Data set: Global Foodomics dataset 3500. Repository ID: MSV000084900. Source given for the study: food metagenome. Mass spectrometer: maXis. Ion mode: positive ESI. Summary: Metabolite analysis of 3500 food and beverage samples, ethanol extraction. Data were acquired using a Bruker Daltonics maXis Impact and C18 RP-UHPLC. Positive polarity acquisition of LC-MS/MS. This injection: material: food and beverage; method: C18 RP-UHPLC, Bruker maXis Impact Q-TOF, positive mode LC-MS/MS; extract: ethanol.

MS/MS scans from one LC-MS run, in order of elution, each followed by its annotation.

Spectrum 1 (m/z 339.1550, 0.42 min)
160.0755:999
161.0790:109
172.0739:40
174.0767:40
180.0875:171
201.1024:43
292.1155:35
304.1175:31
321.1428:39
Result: Likely formula C16H22N2O6 ([M+H]+, ion C16H23N2O6+).
Peak formulas, by exact mass: 160.0755 C10H10NO+ loss of C6H13NO5; 201.1024 C12H13N2O+ loss of C4H10O5
Ranked candidates for C16H22N2O6 [M+H]+: Oc1ccc2[nH]cc(CCNCC3(O)OCC(O)C(O)C3O)c2c1: 11%; OCC1OC(O)C(NCCc2c[nH]c3ccc(O)cc23)C(O)C1O (in silico): 4%; OCC1OC(NCCc2c[nH]c3ccc(O)cc23)C(O)C(O)C1O (in silico): 4%; something else: 81%

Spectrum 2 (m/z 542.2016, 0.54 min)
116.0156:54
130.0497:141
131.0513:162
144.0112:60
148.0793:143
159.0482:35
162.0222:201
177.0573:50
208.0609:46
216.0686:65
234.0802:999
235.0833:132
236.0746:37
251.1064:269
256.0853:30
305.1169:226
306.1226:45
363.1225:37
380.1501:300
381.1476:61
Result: Likely formula C20H35N3O12S ([M+H]+, ion C20H36N3O12S+). Class: Carboxylic acids and derivatives.
Peak formulas, by exact mass: 116.0156 C4H6NOS+; 130.0497 C5H8NO3+; 144.0112 C5H6NO2S+; 148.0793 C6H14NOS+; 162.0222 C5H8NO3S+; 208.0609 C10H10NO4+; 216.0686 C9H14NO3S+; 234.0802 C9H16NO4S+; 305.1169 C12H21N2O5S+; 381.1476 C18H25N2O5S+ loss of C2H11NO7

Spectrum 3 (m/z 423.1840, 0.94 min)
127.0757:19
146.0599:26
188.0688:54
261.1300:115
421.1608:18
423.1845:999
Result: Likely formula C16H32O11 ([M+Na]+, ion C16H32NaO11+).
Peak formulas, by exact mass: 127.0757 C7H11O2+; 261.1300 C10H22NaO6+ loss of C6H10O5; 423.1845 precursor

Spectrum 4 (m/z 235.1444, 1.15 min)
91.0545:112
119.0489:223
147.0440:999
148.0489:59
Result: Level 2: Coumaroyl putrescin | C13H18N2O2 | [M+H]+ | NCCCCNC(=O)C=Cc1ccc(O)cc1. (Phenylpropanoids and polyketides / Cinnamic acids and derivatives).
Peak formulas, by exact mass: 91.0545 C7H7+ benzyl/tropylium; 119.0489 C8H7O+ (piece *C=Cc1ccc(O)cc1); 147.0440 C9H7O2+ coumaroyl acylium

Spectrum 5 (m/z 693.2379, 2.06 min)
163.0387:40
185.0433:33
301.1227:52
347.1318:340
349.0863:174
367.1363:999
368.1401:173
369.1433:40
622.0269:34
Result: Likely formula C31H42O16 ([M+Na]+, ion C31H42NaO16+).
Peak formulas, by exact mass: 301.1227 C21H17O2+; 349.0863 C24H13O3+; 367.1363 C16H24NaO8+

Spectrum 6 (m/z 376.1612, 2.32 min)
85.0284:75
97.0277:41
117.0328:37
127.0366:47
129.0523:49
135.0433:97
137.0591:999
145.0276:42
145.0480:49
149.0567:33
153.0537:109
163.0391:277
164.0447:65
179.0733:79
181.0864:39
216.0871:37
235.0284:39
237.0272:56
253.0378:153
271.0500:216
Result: Likely formula C16H22O9 ([M+NH4]+, ion C16H26NO9+).
Peak formulas, by exact mass: 85.0284 C4H5O2+; 97.0277 C5H5O2+; 135.0433 C8H7O2+; 137.0591 C8H9O2+; 145.0276 C9H5O2+; 153.0537 C8H9O3+; 163.0391 C9H7O3+

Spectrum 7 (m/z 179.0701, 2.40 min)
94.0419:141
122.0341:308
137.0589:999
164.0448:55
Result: Composition C10H11O3+; not identified further.
Peak formulas, by exact mass: 94.0419 C6H6O+•; 137.0589 C8H9O2+ loss of C2H2O

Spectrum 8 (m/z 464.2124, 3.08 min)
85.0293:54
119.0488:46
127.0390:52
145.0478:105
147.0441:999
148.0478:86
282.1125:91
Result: Likely formula C20H30O11 ([M+NH4]+, ion C20H34NO11+).
Peak formulas, by exact mass: 85.0293 C4H5O2+; 119.0488 C8H7O+; 127.0390 C6H7O3+; 147.0441 C9H7O2+

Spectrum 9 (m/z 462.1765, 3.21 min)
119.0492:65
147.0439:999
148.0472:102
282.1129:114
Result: Likely formula C23H27NO9 ([M+H]+, ion C23H28NO9+).
Peak formulas, by exact mass: 119.0492 C8H7O+; 147.0439 C9H7O2+; 282.1129 C17H16NO3+ loss of C6H12O6
Ranked candidates for C23H27NO9 [M+H]+: O=C(C=Cc1ccc(O)cc1)NCC(OC1OC(CO)C(O)C(O)C1O)c1ccc(O)cc1 (in silico): 14%; something else: 86%

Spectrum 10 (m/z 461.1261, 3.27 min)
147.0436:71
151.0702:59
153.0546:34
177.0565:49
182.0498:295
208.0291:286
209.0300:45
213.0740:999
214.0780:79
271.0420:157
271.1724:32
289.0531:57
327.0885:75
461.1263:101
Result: Likely formula C17H26O13 ([M+Na]+, ion C17H26NaO13+).
Peak formulas, by exact mass: 147.0436 C9H7O2+; 213.0740 C8H14NaO5+; 271.0420 C9H12NaO8+ loss of C8H14O5; 289.0531 C9H14NaO9+ loss of C8H12O4; 327.0885 C9H20NaO11+ loss of C8H6O2; 461.1263 precursor

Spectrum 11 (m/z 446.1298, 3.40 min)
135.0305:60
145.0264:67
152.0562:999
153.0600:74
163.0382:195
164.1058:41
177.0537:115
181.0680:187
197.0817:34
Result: Likely formula C19H19N5O8 ([M+H]+, ion C19H20N5O8+).
Peak formulas, by exact mass: 135.0305 C5H3N4O+; 163.0382 C9H7O3+; 177.0537 C10H9O3+
Ranked candidates for C19H19N5O8 [M+H]+: O=C(C=Cc1ccc(O)c(O)c1)Nc1nc2c(ncn2C2OC(CO)C(O)C2O)c(=O)[nH]1 (in silico): 21%; something else: 79%

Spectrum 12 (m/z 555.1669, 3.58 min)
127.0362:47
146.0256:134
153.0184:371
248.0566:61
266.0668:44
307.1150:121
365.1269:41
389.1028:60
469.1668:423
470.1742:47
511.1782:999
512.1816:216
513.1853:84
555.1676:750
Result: Likely formula C23H32O14 ([M+Na]+, ion C23H32NaO14+). Class: Organooxygen compounds.
Peak formulas, by exact mass: 127.0362 C4H8NaO3+; 153.0184 C7H5O4+; 307.1150 C14H20NaO6+; 365.1269 C11H25O13+ loss of C12H7NaO; 469.1668 C20H30NaO11+ loss of C3H2O3; 511.1782 C22H32NaO12+ loss of CO2; 555.1676 precursor
